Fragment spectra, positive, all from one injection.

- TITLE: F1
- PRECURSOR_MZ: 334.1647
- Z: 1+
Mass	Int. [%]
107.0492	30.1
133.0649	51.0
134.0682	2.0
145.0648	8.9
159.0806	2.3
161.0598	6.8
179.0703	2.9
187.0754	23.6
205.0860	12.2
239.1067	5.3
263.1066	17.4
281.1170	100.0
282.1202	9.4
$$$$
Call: C18H24NO5+; most likely C18H20O5 as [M+NH4]+. No structure assigned. Elutes at 3.3 min.
Peak assignments: 281.1170 C18H17O3+ loss of 2 H2O + NH3 | 263.1066 C18H15O2+ loss of H9NO3 | 239.1067 C16H15O2+ loss of C2H9NO3 | 205.0860 C12H13O3+ | 187.0754 C12H11O2+ | 161.0598 C10H9O2+ | 145.0648 C10H9O+ | 133.0649 C9H9O+ | 107.0492 C7H7O+

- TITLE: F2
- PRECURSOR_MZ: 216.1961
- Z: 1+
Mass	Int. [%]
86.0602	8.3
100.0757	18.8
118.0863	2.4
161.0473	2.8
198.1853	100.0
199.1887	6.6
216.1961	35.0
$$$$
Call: C12H26NO2+; most likely C12H25NO2 as [M+H]+. No structure assigned. Elutes at 3.6 min.
Peak assignments: 216.1961 precursor | 198.1853 C12H24NO+ loss of H2O | 100.0757 C5H10NO+ | 86.0602 C4H8NO+

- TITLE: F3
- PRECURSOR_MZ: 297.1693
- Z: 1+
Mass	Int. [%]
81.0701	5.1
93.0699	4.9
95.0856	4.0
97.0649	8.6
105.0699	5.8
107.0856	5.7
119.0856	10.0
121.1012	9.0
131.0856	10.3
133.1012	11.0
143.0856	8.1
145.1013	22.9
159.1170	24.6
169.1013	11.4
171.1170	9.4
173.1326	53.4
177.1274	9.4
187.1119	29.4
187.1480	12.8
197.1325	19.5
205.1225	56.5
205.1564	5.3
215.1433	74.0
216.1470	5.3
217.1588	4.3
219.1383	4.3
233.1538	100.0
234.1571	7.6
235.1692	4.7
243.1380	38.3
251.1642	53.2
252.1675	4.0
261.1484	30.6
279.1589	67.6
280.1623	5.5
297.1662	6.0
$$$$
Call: C16H25O5+; most likely C16H24O5 as [M+H]+. No structure assigned. Elutes at 3.6 min.
Peak assignments: 297.1662 precursor | 279.1589 C16H23O4+ loss of H2O | 261.1484 C16H21O3+ loss of 2 H2O | 251.1642 C15H23O3+ loss of CH2O2 | 243.1380 C16H19O2+ loss of 3 H2O | 235.1692 C15H23O2+ loss of CH2O3 | 233.1538 C15H21O2+ loss of CH2O2 + H2O | 219.1383 C14H19O2+ loss of C2H6O3 | 217.1588 C15H21O+ loss of CH4O4 | 215.1433 C15H19O+ loss of CH6O4 | 205.1225 C13H17O2+ loss of C3H8O3 | 197.1325 C15H17+ | 187.1480 C14H19+ | 187.1119 C13H15O+ | 177.1274 C12H17O+ | 173.1326 C13H17+ | 171.1170 C13H15+ | 169.1013 C13H13+ | 159.1170 C12H15+ | 145.1013 C11H13+ | 143.0856 C11H11+ | 131.0856 C10H11+ | 119.0856 C9H11+ | 107.0856 C8H11+ | 105.0699 C8H9+ | 97.0649 C6H9O+ | 95.0856 C7H11+ | 93.0699 C7H9+ | 81.0701 C6H9+

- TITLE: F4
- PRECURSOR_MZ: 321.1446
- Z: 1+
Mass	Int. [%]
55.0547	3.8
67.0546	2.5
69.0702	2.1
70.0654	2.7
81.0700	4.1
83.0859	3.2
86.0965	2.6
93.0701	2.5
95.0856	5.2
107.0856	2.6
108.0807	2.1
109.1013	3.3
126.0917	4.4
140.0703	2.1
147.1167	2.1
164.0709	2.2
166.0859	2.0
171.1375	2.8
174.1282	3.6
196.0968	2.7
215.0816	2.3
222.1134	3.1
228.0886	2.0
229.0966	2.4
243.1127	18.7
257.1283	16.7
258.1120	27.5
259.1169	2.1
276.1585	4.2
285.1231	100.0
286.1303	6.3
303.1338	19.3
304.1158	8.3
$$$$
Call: C16H21N2O5+; most likely C16H20N2O5 as [M+H]+. No structure assigned. Elutes at 3.2 min.
Peak assignments: 303.1338 C16H19N2O4+ loss of H2O | 285.1231 C16H17N2O3+ loss of 2 H2O | 258.1120 C15H16NO3+ loss of CH5NO2 | 257.1283 C15H17N2O2+ loss of CH2O2 + H2O | 243.1127 C14H15N2O2+ loss of C2H6O3 | 126.0917 C7H12NO+ | 95.0856 C7H11+ | 81.0700 C6H9+

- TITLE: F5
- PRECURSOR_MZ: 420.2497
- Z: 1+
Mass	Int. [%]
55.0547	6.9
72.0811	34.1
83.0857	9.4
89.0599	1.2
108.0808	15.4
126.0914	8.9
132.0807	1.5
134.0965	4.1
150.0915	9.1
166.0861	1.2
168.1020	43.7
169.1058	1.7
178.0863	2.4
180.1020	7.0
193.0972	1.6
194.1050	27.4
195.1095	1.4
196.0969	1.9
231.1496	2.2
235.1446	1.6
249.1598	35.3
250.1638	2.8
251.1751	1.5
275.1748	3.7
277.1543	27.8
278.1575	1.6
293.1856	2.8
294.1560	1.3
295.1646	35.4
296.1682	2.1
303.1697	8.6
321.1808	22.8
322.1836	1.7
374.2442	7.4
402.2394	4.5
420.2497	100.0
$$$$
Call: Ion formula C22H34N3O5+; adduct and structure open. Elutes at 3.5 min.
Peak assignments: 420.2497 precursor | 402.2394 C22H32N3O4+ loss of H2O | 374.2442 C21H32N3O3+ loss of CH2O2 | 321.1808 C17H25N2O4+ loss of C5H9NO | 303.1697 C17H23N2O3+ | 295.1646 C15H23N2O4+ | 293.1856 C16H25N2O3+ | 277.1543 C15H21N2O3+ | 275.1748 C16H23N2O2+ | 249.1598 C14H21N2O2+ | 231.1496 C14H19N2O+ | 196.0969 C10H14NO3+ | 194.1050 C10H14N2O2+• | 180.1020 C10H14NO2+ | 178.0863 C10H12NO2+ | 168.1020 C9H14NO2+ | 150.0915 C9H12NO+ | 134.0965 C9H12N+ | 126.0914 C7H12NO+ | 108.0808 C7H10N+ | 83.0857 C6H11+ | 72.0811 C4H10N+ | 55.0547 C4H7+

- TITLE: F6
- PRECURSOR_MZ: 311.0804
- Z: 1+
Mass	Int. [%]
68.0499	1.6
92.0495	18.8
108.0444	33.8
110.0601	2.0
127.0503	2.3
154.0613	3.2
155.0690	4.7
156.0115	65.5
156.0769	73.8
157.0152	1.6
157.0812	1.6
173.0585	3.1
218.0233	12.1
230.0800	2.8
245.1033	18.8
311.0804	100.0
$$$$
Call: [M+H]+, C12H14N4O4S, COc1cc(NS(=O)(=O)c2ccc(N)cc2)nc(OC)n1, Sulfadimethoxine [level 2] The isomer Sulfadoxine (COc1ncnc(NS(=O)(=O)c2ccc(N)cc2)c1OC) fits about as well. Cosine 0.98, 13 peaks. Elutes at 3.6 min.
Peak assignments: 311.0804 precursor | 245.1033 C12H13N4O2+ loss of H2O2S | 218.0233 C6H8N3O4S+ loss of C6H7N | 156.0769 C6H10N3O2+ | 156.0115 C6H6NO2S+ | 154.0613 C6H8N3O2+ | 127.0503 C5H7N2O2+ | 110.0601 C6H8NO+ | 108.0444 C6H6NO+ | 92.0495 C6H6N+

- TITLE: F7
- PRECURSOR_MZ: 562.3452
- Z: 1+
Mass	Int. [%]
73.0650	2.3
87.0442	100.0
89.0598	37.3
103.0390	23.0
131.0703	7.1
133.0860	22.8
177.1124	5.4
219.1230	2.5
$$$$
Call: C24H52NO13+; most likely C24H48O13 as [M+NH4]+. No structure assigned. Elutes at 3.3 min.
Peak assignments: 177.1124 C8H17O4+ | 131.0703 C6H11O3+ | 103.0390 C4H7O3+ | 89.0598 C4H9O2+ | 87.0442 C4H7O2+
Chance of each structure for C24H48O13 [M+NH4]+: CC(=O)OCCOCCOCCOCCOCCOCCOCCOCCOCCOCCOCCO (in silico), p=0.22 | not listed, p=0.78

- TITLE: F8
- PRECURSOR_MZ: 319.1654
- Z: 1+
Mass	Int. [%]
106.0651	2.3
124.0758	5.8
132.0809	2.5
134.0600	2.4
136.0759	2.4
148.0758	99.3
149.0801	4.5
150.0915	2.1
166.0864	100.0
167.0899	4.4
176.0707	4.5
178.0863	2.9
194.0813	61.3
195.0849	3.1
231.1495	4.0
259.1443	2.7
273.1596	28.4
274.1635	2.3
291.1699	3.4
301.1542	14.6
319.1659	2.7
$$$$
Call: C17H23N2O4+; most likely C17H22N2O4 as [M+H]+. No structure assigned. Elutes at 3.6 min.
Peak assignments: 319.1659 precursor | 301.1542 C17H21N2O3+ loss of H2O | 273.1596 C16H21N2O2+ loss of CH2O2 | 231.1495 C14H19N2O+ loss of C3H4O3 | 194.0813 C10H12NO3+ | 176.0707 C10H10NO2+ | 166.0864 C9H12NO2+ | 148.0758 C9H10NO+ | 124.0758 C7H10NO+

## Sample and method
Sample origin: Homo sapiens
Instrument: Q Exactive
Study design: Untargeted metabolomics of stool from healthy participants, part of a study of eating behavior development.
Extract: ethanol-water (9:1)
Clinical group: healthy
Material: stool
Method: C18 RP-UHPLC, Q Exactive, positive mode
Title: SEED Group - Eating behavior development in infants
Keywords: Metabolomics
